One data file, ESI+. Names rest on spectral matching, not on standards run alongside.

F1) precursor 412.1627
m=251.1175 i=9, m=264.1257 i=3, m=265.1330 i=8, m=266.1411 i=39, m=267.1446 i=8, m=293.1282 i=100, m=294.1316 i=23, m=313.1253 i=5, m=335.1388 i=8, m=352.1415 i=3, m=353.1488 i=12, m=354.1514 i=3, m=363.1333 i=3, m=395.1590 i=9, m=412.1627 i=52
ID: No annotation. Elutes at 29.5 min.

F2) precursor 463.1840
m=119.0858 i=2 "C9H11+", m=281.2816 i=1, m=304.1514 i=3 "C15H23NNaO4+ (C9H5NO2 lost)", m=312.1465 i=4, m=320.1462 i=2 "C15H23NNaO5+ (C9H5NO lost)", m=371.1322 i=2, m=377.1491 i=11, m=378.1517 i=3, m=389.1474 i=6 "C21H22N2NaO4+ (C3H6O2 lost)", m=399.1311 i=35, m=400.1352 i=9, m=417.1418 i=17 "C22H22N2NaO5+ (C2H6O lost)", m=418.1458 i=5, m=429.2355 i=14, m=430.2400 i=6, m=431.1573 i=48 "C23H24N2NaO5+ (CH4O lost)", m=432.1604 i=15, m=439.4894 i=2, m=461.2635 i=8, m=463.1838 i=100 "precursor"
ID: Ion formula C24H28N2NaO6+; adduct and structure open. Another ion of the same compound would help confirm this. Confidence 0.92. Elutes at 30.3 min.

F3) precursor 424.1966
m=69.0702 i=12 "C5H9+", m=111.0441 i=8 "C6H7O2+", m=149.0231 i=20 "C8H5O3+", m=155.0701 i=9 "C8H11O3+", m=173.0807 i=5 "C8H13O4+", m=193.0494 i=100 "C10H9O4+", m=194.0529 i=13, m=217.0856 i=5 "C13H13O3+", m=261.1120 i=9 "C15H17O4+ (C6H13NO4 lost)", m=279.1223 i=18 "C15H19O5+ (C6H11NO3 lost)", m=280.1258 i=3, m=407.1699 i=83 "C21H27O8+ (NH3 lost)", m=408.1729 i=24
ID: Ion C21H30NO8+, likely [M+NH4]+ of C21H26O8; structure open. Class: Carboxylic acids and derivatives. Confidence 0.97. Elutes at 29.9 min.
Candidates for C21H26O8 [M+NH4]+, with the chance of each: CC1(C)COC(=O)CCCCC(=O)OCCOC(=O)c2ccccc2C(=O)OC1: 0.13 | CC1(C)COC(=O)CCCCC(=O)OCCOC(=O)c2ccc(cc2)C(=O)OC1 (in silico): 0.12 | other: 0.75

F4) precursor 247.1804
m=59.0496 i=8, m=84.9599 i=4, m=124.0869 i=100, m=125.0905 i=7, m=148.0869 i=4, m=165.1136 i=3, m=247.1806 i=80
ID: No confident match or formula. Elutes at 30.1 min.

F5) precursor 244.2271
m=57.0703 i=15 "C4H9+ (C10H21NO2 lost)", m=62.0605 i=100 "C2H8NO+ (C12H22O lost)", m=71.0859 i=8 "C5H11+ (C9H19NO2 lost)", m=85.1014 i=6, m=95.0857 i=5 "C7H11+ (C7H19NO2 lost)", m=109.1016 i=4 "C8H13+ (C6H17NO2 lost)", m=226.2154 i=3 "C14H28NO+ (H2O lost)", m=226.2514 i=4, m=227.2007 i=11 "C14H27O2+ (NH3 lost)", m=244.2278 i=17 "precursor"
ID: Neutral formula C14H29NO2 ([M+H]+); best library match N-lauroylethanolamine, SMILES CCCCCCCCCCCC(=O)NCCO. Branching and double-bond position are not determined by this spectrum. Class: Organic nitrogen compounds > Organonitrogen compounds. Elutes at 29.6 min.

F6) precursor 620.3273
m=55.0548 i=7 "C4H7+", m=69.0702 i=17 "C5H9+", m=83.0495 i=16 "C5H7O+", m=101.0597 i=15 "C5H9O2+", m=111.0442 i=46 "C6H7O2+", m=127.0753 i=5 "C7H11O2+", m=129.0543 i=18 "C6H9O3+", m=147.0651 i=4 "C6H11O4+", m=155.0701 i=97 "C8H11O3+", m=156.0735 i=10, m=173.0807 i=100 "C8H13O4+", m=174.0845 i=8, m=215.1275 i=15 "C11H19O4+", m=217.1065 i=41 "C10H17O5+", m=241.1440 i=6 "C13H21O4+", m=259.1549 i=6 "C13H23O5+", m=345.1535 i=10 "C16H25O8+", m=389.1797 i=19 "C18H29O9+", m=390.1853 i=4, m=603.3007 i=90 "C29H47O13+ (NH3 lost)", m=604.3044 i=32, m=620.3294 i=23 "precursor"
ID: Ion C29H50NO13+, likely [M+NH4]+ of C29H46O13; structure open. Class: Carboxylic acids and derivatives. Confidence 0.98. Elutes at 30.1 min.

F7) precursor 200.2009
m=72.0447 i=7 "C3H6NO+ (C9H20 lost)", m=74.0968 i=100 "C4H12N+ (C8H14O lost)", m=75.1001 i=5, m=83.0857 i=6 "C6H11+ (C6H15NO lost)", m=100.0758 i=36 "C5H10NO+ (C7H16 lost)", m=114.0550 i=20, m=158.1538 i=5 "C9H20NO+ (C3H6 lost)", m=200.2008 i=98 "precursor"
ID: Ion C12H26NO+, likely [M+H]+ of C12H25NO; structure open. Confidence 0.99. Elutes at 30.0 min.

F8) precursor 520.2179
m=69.0703 i=35 "C5H9+", m=89.0599 i=8 "C4H9O2+", m=149.0232 i=56 "C8H5O3+", m=163.0387 i=100 "C9H7O3+", m=164.0419 i=12, m=181.0497 i=8 "C9H9O4+", m=193.0494 i=32 "C10H9O4+", m=207.0651 i=10 "C11H11O4+", m=217.0854 i=18 "C13H13O3+", m=249.1119 i=71 "C14H17O4+", m=250.1160 i=11, m=255.0864 i=14 "C12H15O6+", m=279.1233 i=10 "C15H19O5+", m=323.1489 i=30 "C17H23O6+ (C9H11NO4 lost)", m=324.1512 i=6, m=415.1385 i=19 "C22H23O8+ (C4H11NO2 lost)", m=416.1417 i=8, m=441.1541 i=56 "C24H25O8+ (C2H9NO2 lost)", m=442.1560 i=14, m=471.1625 i=9 "C25H27O9+ (CH7NO lost)", m=503.1935 i=26 "C26H31O10+ (NH3 lost)", m=504.1937 i=8
ID: Ion C26H34NO10+, likely [M+NH4]+ of C26H30O10; structure open. Confidence 0.98. Elutes at 29.6 min.

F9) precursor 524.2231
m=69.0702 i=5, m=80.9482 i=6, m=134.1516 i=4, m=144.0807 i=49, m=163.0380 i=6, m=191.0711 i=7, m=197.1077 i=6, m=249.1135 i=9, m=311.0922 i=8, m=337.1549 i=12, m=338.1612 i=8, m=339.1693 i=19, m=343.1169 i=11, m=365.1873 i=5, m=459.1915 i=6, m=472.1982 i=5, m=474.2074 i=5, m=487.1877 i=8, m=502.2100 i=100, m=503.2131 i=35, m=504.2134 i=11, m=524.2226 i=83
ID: Unknown. Elutes at 29.7 min.

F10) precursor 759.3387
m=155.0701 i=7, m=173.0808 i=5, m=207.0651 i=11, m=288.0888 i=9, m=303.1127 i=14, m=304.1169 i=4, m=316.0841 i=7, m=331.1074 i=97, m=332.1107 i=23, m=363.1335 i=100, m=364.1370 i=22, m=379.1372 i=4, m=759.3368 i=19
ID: No annotation. Elutes at 29.5 min.

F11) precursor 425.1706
m=174.0914 i=25 "C11H12NO+", m=215.0818 i=11 "C12H11N2O2+", m=243.0756 i=4 "C13H11N2O3+ (C10H14O3 lost)", m=307.0722 i=17 "C17H11N2O4+ (C6H14O2 lost)", m=307.1050 i=4 "C15H17NO6+•", m=308.0754 i=5, m=322.0959 i=9 "C18H14N2O4+•", m=323.0994 i=5, m=332.1163 i=6 "C20H16N2O3+•", m=333.1221 i=7 "C20H17N2O3+ (C3H8O3 lost)", m=347.1009 i=4 "C20H15N2O4+ (C3H10O2 lost)", m=347.1403 i=5 "C21H19N2O3+ (C2H6O3 lost)", m=361.1171 i=23 "C21H17N2O4+ (C2H8O2 lost)", m=362.1211 i=8, m=375.1345 i=13 "C22H19N2O4+ (CH6O2 lost)", m=376.1348 i=4, m=379.1645 i=5 "C22H23N2O4+ (CH2O2 lost)", m=393.1439 i=40 "C22H21N2O5+ (CH4O lost)", m=394.1479 i=11, m=407.1627 i=14 "C23H23N2O5+ (H2O lost)", m=408.1658 i=4, m=425.1710 i=100 "precursor"
ID: Ion C23H25N2O6+, likely [M+H]+ of C23H24N2O6; structure open. Confidence 0.92. Elutes at 30.4 min.
Candidates for C23H24N2O6 [M+H]+, with the chance of each: COC(=O)C1=CC2(O)C=CCN3CCC4(C3=O)c3ccccc3N(C(=O)OC)C14CC2: 0.12 | COC(=O)c1cc(-c2c(OC)cccc2OC)n(-c2ccc(C(=O)O)cc2C(C)C)n1: 0.04 | other: 0.84

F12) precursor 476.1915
m=69.0702 i=58 "C5H9+", m=89.0598 i=6 "C4H9O2+", m=149.0232 i=48 "C8H5O3+", m=150.0265 i=5, m=163.0388 i=100 "C9H7O3+", m=164.0420 i=10, m=181.0488 i=9 "C9H9O4+", m=193.0494 i=74 "C10H9O4+", m=194.0531 i=7, m=207.0651 i=13 "C11H11O4+", m=217.0853 i=9 "C13H13O3+", m=249.1121 i=75 "C14H17O4+", m=250.1158 i=14, m=279.1225 i=69 "C15H19O5+ (C9H11NO4 lost)", m=280.1266 i=15, m=359.0752 i=8 "C18H15O8+ (C6H15NO lost)", m=373.0902 i=8 "C19H17O8+ (C5H13NO lost)", m=415.1391 i=37 "C22H23O8+ (C2H7NO lost)", m=427.1363 i=8, m=441.1541 i=78 "C24H25O8+ (H2O + NH3 lost)", m=442.1596 i=28, m=459.1651 i=7 "C24H27O9+ (NH3 lost)"
ID: Ion C24H30NO9+, likely [M+NH4]+ of C24H26O9; structure open. Confidence 0.98. Elutes at 29.5 min.
Candidates for C24H26O9 [M+NH4]+, with the chance of each: COC(=O)c1ccc(C(=O)OCC(C)(C)COC(=O)c2ccc(C(=O)OCCO)cc2)cc1 (in silico): 0.12 | other: 0.88

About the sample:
Sample origin: Mitragyna speciosa
Acquired on: Q Exactive Plus
Method: positive mode, Q Exactive Plus
Material: leaf
Strain: red vein
Dataset: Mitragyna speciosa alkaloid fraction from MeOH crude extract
